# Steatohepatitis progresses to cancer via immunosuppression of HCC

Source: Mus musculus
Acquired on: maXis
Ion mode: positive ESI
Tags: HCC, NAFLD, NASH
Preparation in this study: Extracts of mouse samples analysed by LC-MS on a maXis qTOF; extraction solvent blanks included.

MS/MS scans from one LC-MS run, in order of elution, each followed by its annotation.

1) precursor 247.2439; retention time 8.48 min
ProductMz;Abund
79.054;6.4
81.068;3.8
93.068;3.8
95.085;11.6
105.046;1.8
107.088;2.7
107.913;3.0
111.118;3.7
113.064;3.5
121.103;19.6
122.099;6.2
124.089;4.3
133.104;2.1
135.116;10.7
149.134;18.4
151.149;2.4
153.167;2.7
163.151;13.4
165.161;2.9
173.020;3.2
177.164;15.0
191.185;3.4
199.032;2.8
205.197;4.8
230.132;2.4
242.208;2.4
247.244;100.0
Ion formula C18H31+; adduct and structure open. Confidence 1.00.
Assigned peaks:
79.054 = C6H7+
95.085 = C7H11+
111.118 = C8H15+
121.103 = C9H13+
133.104 = C10H13+
135.116 = C10H15+
149.134 = C11H17+ (C7H14 lost)
151.149 = C11H19+ (C7H12 lost)
163.151 = C12H19+ (C6H12 lost)
177.164 = C13H21+ (C5H10 lost)
205.197 = C15H25+ (C3H6 lost)
247.244 = C18H31+ precursor

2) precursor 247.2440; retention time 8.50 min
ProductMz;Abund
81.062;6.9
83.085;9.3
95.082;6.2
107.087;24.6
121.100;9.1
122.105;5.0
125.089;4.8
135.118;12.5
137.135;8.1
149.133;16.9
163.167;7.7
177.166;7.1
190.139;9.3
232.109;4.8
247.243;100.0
Ion formula C18H31+; adduct and structure open. Confidence 0.94.
Assigned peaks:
83.085 = C6H11+
107.087 = C8H11+
121.100 = C9H13+
135.118 = C10H15+
137.135 = C10H17+
149.133 = C11H17+ (C7H14 lost)
177.166 = C13H21+ (C5H10 lost)
247.243 = C18H31+ precursor

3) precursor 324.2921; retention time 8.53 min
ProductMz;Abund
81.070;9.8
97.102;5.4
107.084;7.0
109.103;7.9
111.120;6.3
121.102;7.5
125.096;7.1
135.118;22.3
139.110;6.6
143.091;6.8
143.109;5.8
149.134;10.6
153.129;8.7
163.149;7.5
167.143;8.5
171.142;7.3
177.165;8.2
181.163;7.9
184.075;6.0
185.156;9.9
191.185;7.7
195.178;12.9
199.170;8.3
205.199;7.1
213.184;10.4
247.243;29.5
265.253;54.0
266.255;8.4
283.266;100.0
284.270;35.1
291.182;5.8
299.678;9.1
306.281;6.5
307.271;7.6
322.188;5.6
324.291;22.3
Best ion formula, uncertain: C20H38NO2+. Confidence 0.64.
Assigned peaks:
81.070 = C6H9+
97.102 = C7H13+
109.103 = C8H13+
121.102 = C9H13+
125.096 = C8H13O+
135.118 = C10H15+
143.109 = C8H15O2+
149.134 = C11H17+
153.129 = C10H17O+
163.149 = C12H19+
167.143 = C11H19O+
177.165 = C13H21+
185.156 = C11H21O2+
195.178 = C13H23O+
199.170 = C12H23O2+
213.184 = C13H25O2+
247.243 = C18H31+ (C2H7NO2 lost)
265.253 = C18H33O+ (C2H5NO lost)
283.266 = C18H35O2+ (C2H3N lost)
306.281 = C20H36NO+ (H2O lost)
324.291 = C20H38NO2+ precursor

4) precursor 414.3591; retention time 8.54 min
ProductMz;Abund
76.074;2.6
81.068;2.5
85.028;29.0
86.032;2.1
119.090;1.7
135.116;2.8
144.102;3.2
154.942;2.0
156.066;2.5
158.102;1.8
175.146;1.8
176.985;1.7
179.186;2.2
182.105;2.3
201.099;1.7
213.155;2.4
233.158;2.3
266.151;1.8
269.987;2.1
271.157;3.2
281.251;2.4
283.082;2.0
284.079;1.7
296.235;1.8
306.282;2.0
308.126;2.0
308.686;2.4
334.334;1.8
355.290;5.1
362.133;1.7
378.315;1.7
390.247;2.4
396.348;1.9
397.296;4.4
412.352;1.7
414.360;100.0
[M+H]+ of CAR 17:0, C24H47NO4 (rule-based lipid annotation).
Assigned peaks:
85.028 = C4H5O2+
135.116 = C10H15+
144.102 = C7H14NO2+
156.066 = C7H10NO3+
281.251 = C18H33O2+
355.290 = C21H39O4+ (C3H9N lost)
396.348 = C24H46NO3+ (H2O lost)
414.360 = C24H48NO4+ precursor

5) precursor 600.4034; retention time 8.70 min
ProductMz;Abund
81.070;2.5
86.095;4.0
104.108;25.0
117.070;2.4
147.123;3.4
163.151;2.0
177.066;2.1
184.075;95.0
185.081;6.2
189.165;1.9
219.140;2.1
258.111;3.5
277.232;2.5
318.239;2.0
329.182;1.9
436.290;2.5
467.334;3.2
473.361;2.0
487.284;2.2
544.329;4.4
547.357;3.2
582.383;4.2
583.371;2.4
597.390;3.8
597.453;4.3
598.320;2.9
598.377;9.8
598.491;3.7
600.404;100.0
lysophosphatidylcholine; LPC 24:4; C32H58NO7P; [M+H]+.
Assigned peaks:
104.108 = C5H14NO+
600.404 = C32H59NO7P+ precursor

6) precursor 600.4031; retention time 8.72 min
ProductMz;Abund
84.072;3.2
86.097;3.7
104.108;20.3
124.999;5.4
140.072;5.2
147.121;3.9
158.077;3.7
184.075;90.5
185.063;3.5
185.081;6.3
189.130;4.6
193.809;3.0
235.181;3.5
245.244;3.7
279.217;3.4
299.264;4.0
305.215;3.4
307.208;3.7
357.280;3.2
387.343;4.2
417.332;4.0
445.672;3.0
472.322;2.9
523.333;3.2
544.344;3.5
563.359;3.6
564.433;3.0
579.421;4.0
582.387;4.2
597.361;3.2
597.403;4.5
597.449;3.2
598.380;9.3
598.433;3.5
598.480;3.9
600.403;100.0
[M+H]+ of LPC 24:4, C32H58NO7P (rule-based lipid annotation).
Assigned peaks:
86.097 = C5H12N+
104.108 = C5H14NO+
140.072 = C7H10NO2+
184.075 = C5H15NO4P+
185.081 = C9H13O4+
189.130 = C13H17O+
600.403 = C32H59NO7P+ precursor

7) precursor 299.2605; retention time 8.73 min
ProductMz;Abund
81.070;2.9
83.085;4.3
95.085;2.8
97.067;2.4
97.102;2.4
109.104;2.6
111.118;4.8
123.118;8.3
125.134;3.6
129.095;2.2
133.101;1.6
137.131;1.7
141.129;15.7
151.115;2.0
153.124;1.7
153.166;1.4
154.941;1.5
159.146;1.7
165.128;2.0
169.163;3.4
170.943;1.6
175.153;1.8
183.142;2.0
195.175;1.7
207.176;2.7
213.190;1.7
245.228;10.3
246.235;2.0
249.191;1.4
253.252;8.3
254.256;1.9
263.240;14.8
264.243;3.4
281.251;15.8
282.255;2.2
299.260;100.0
Ion formula C18H35O3+; adduct and structure open. Confidence 1.00.
Assigned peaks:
81.070 = C6H9+
83.085 = C6H11+
95.085 = C7H11+
97.067 = C6H9O+
97.102 = C7H13+
111.118 = C8H15+
123.118 = C9H15+
125.134 = C9H17+
133.101 = C10H13+
141.129 = C9H17O+
153.166 = C11H21+
195.175 = C13H23O+
245.228 = C18H29+ (3 H2O lost)
253.252 = C17H33O+ (CH2O2 lost)
263.240 = C18H31O+ (2 H2O lost)
281.251 = C18H33O2+ (H2O lost)
299.260 = C18H35O3+ precursor

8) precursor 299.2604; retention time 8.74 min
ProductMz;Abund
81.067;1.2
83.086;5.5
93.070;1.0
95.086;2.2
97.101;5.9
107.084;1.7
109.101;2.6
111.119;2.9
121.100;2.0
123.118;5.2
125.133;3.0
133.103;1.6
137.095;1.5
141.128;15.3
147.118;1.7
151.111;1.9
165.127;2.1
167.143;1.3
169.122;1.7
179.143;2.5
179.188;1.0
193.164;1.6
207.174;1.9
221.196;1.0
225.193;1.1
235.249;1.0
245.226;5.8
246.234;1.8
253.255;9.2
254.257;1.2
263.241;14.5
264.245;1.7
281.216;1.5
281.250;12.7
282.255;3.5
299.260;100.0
Ion formula C18H35O3+; adduct and structure open. Confidence 1.00.
Assigned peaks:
83.086 = C6H11+
93.070 = C7H9+
95.086 = C7H11+
97.101 = C7H13+
109.101 = C8H13+
111.119 = C8H15+
121.100 = C9H13+
123.118 = C9H15+
125.133 = C9H17+
133.103 = C10H13+
141.128 = C9H17O+
147.118 = C11H15+
167.143 = C11H19O+
169.122 = C10H17O2+
245.226 = C18H29+ (3 H2O lost)
253.255 = C17H33O+ (CH2O2 lost)
263.241 = C18H31O+ (2 H2O lost)
281.250 = C18H33O2+ (H2O lost)
299.260 = C18H35O3+ precursor

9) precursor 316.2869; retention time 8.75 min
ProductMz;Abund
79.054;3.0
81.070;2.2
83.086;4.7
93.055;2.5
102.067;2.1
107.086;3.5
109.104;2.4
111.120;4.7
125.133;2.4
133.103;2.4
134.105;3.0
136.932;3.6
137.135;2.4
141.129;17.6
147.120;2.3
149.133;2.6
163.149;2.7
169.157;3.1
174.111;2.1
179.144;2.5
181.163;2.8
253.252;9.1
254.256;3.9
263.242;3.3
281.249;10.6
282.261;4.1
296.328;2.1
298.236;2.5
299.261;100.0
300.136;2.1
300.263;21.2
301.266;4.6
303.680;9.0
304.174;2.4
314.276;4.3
Likely formula C18H34O3 ([M+NH4]+, ion C18H38NO3+). Likely class: Fatty Acyls. Confidence 0.94.
Candidates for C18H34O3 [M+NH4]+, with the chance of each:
28% 10-Oxooctadecanoic acid, CCCCCCCCC(=O)CCCCCCCCC(=O)O
5% FA 18:1+1O, CCCCCCCCC1OC1CCCCCCCC(=O)O
67% other
Assigned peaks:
83.086 = C6H11+
141.129 = C9H17O+
253.252 = C17H33O+ (CH5NO2 lost)
281.249 = C18H33O2+ (H2O + NH3 lost)
299.261 = C18H35O3+ (NH3 lost)

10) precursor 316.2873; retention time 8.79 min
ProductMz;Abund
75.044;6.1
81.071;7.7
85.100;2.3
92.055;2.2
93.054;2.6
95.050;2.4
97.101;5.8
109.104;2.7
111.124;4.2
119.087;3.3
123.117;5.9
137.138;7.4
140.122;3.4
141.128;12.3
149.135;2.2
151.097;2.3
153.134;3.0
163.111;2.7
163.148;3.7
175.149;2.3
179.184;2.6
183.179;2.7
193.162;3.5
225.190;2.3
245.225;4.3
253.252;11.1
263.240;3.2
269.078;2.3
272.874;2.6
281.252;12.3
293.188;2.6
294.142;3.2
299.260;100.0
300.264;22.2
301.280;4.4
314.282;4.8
Likely formula C18H34O3 ([M+NH4]+, ion C18H38NO3+). Likely class: Fatty Acyls. Confidence 0.93.
Candidates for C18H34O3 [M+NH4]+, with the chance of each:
28% 10-Oxooctadecanoic acid, CCCCCCCCC(=O)CCCCCCCCC(=O)O
5% FA 18:1+1O, CCCCCCCCC1OC1CCCCCCCC(=O)O
67% other
Assigned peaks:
75.044 = C3H7O2+
81.071 = C6H9+
97.101 = C7H13+
123.117 = C9H15+
141.128 = C9H17O+
253.252 = C17H33O+ (CH5NO2 lost)
281.252 = C18H33O2+ (H2O + NH3 lost)
299.260 = C18H35O3+ (NH3 lost)

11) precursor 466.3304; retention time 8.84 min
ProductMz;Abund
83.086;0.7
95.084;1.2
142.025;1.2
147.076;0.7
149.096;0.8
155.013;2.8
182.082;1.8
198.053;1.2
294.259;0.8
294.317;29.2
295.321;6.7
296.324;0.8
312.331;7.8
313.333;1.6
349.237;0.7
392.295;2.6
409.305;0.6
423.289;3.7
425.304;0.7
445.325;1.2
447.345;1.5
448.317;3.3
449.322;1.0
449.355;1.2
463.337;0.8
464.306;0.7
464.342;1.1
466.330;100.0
Likely formula C23H48NO6P ([M+H]+, ion C23H49NO6P+). Confidence 0.95.
Candidates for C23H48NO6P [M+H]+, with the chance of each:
9% CCCCCCCCC=CCCCCCCCCNCCOP(=O)(O)OCC(O)CO (in silico)
91% other
Assigned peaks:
182.082 = C9H12NO3+
294.317 = C20H40N+
312.331 = C20H42NO+
392.295 = C20H43NO4P+ (C3H6O2 lost)
423.289 = C21H44O6P+ (C2H5N lost)
466.330 = C23H49NO6P+ precursor

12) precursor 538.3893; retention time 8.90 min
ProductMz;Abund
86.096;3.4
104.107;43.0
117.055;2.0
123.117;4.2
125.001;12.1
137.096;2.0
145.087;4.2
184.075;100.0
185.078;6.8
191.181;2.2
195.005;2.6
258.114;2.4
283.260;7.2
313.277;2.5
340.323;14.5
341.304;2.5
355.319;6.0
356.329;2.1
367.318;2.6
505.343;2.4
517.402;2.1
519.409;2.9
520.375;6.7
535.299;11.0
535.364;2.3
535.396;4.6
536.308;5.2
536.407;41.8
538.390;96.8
Fragments are those of a lysophosphatidylcholine. Mass fits LPC 19:0, C27H56NO7P, as [M+H]+. The spectrum gives chain length, not branching or attachment site.
Assigned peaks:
104.107 = C5H14NO+
123.117 = C9H15+
125.001 = C2H6O4P+
145.087 = C7H13O3+
340.323 = C21H42NO2+
520.375 = C27H55NO6P+ (H2O lost)
538.390 = C27H57NO7P+ precursor

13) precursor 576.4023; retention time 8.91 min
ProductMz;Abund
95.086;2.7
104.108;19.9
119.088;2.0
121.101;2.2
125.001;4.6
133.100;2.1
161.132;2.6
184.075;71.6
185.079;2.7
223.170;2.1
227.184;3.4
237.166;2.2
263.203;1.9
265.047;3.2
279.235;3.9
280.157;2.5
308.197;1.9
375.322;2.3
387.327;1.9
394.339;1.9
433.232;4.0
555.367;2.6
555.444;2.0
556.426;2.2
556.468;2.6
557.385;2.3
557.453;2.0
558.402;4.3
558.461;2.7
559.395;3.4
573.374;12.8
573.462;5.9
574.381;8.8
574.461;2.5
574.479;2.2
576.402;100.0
[M+H]+ of LPC 22:2, C30H58NO7P (rule-based lipid annotation). Double-bond position and branching are not determined.
Assigned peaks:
104.108 = C5H14NO+
125.001 = C2H6O4P+
184.075 = C5H15NO4P+
265.047 = C9H14O7P+
279.235 = C18H31O2+
576.402 = C30H59NO7P+ precursor

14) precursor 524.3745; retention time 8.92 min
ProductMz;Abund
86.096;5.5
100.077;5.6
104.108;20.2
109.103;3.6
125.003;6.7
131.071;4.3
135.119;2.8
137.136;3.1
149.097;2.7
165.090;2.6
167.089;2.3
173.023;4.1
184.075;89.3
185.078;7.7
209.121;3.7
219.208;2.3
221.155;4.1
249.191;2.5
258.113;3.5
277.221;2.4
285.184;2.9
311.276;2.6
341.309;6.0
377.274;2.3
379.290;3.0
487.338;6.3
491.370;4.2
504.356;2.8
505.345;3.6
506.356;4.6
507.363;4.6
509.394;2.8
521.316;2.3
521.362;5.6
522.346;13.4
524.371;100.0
lysophosphatidylcholine; LPC 18:0; C26H54NO7P; [M+H]+. Branching and the place of the chain on the backbone are not determined.
Assigned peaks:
86.096 = C5H12N+
100.077 = C5H10NO+
104.108 = C5H14NO+
109.103 = C8H13+
131.071 = C6H11O3+
221.155 = C14H21O2+
341.309 = C21H41O3+
524.371 = C26H55NO7P+ precursor

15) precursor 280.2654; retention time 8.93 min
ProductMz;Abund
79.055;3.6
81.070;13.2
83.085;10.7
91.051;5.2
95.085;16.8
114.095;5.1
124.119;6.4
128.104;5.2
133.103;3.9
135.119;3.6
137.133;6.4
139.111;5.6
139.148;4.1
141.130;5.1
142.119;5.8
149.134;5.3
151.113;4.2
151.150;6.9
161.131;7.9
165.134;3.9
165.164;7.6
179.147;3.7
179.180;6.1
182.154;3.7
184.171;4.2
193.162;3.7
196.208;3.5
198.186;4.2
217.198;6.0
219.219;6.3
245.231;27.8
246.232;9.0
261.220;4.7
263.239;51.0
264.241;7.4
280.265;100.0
Ion formula C18H34NO+; adduct and structure open. Confidence 0.98.
Assigned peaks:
79.055 = C6H7+
81.070 = C6H9+
83.085 = C6H11+
95.085 = C7H11+
133.103 = C10H13+
135.119 = C10H15+
137.133 = C10H17+
139.111 = C9H15O+
139.148 = C10H19+
141.130 = C9H17O+
149.134 = C11H17+
151.113 = C10H15O+
151.150 = C11H19+
165.164 = C12H21+
179.180 = C13H23+
182.154 = C11H20NO+ (C7H14 lost)
184.171 = C11H22NO+ (C7H12 lost)
196.208 = C13H26N+ (C5H8O lost)
198.186 = C12H24NO+ (C6H10 lost)
217.198 = C16H25+ (C2H9NO lost)
263.239 = C18H31O+ (NH3 lost)
280.265 = C18H34NO+ precursor

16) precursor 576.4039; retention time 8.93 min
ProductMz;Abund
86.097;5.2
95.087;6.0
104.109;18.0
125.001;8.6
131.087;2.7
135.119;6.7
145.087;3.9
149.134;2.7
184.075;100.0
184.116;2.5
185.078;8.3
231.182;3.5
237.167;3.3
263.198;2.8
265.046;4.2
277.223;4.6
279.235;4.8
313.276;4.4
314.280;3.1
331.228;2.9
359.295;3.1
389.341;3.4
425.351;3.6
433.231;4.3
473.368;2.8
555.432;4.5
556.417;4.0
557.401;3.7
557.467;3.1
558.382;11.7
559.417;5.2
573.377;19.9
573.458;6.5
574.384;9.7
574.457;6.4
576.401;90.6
Fragments are those of a lysophosphatidylcholine. Mass fits LPC 22:2, C30H58NO7P, as [M+H]+.
Assigned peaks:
86.097 = C5H12N+
95.087 = C7H11+
104.109 = C5H14NO+
125.001 = C2H6O4P+
135.119 = C10H15+
184.075 = C5H15NO4P+
265.046 = C9H14O7P+
279.235 = C18H31O2+
313.276 = C19H37O3+
576.401 = C30H59NO7P+ precursor

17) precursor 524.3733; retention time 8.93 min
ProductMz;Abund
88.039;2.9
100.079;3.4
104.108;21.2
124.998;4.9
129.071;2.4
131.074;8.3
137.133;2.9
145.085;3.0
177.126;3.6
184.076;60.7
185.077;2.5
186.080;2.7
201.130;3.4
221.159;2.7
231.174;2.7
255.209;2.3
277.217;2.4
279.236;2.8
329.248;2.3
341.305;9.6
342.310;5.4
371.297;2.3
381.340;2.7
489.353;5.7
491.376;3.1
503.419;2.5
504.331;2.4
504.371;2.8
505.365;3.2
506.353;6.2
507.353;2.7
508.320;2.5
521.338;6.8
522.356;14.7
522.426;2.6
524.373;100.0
Fragments are those of a lysophosphatidylcholine. Mass fits LPC 18:0, C26H54NO7P, as [M+H]+.
Assigned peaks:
88.039 = C3H6NO2+
104.108 = C5H14NO+
137.133 = C10H17+
201.130 = C14H17O+
231.174 = C16H23O+
279.236 = C18H31O2+
341.305 = C21H41O3+
381.340 = C24H45O3+
507.353 = C26H52O7P+ (NH3 lost)
524.373 = C26H55NO7P+ precursor

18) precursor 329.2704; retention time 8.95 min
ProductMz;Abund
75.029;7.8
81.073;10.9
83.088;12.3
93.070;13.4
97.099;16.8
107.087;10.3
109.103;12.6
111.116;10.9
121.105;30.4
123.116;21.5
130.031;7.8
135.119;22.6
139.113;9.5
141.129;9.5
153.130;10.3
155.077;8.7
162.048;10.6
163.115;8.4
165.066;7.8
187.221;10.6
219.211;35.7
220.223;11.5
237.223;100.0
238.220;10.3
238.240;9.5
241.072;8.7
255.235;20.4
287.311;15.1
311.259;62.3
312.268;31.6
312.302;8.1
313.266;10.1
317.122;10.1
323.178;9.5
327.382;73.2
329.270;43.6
Ion formula C19H37O4+; adduct and structure open. Confidence 0.97.
Assigned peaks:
93.070 = C7H9+
107.087 = C8H11+
109.103 = C8H13+
111.116 = C8H15+
135.119 = C10H15+
139.113 = C9H15O+
141.129 = C9H17O+
219.211 = C16H27+
237.223 = C16H29O+ (C3H8O3 lost)
255.235 = C16H31O2+ (C3H6O2 lost)
311.259 = C19H35O3+ (H2O lost)
329.270 = C19H37O4+ precursor
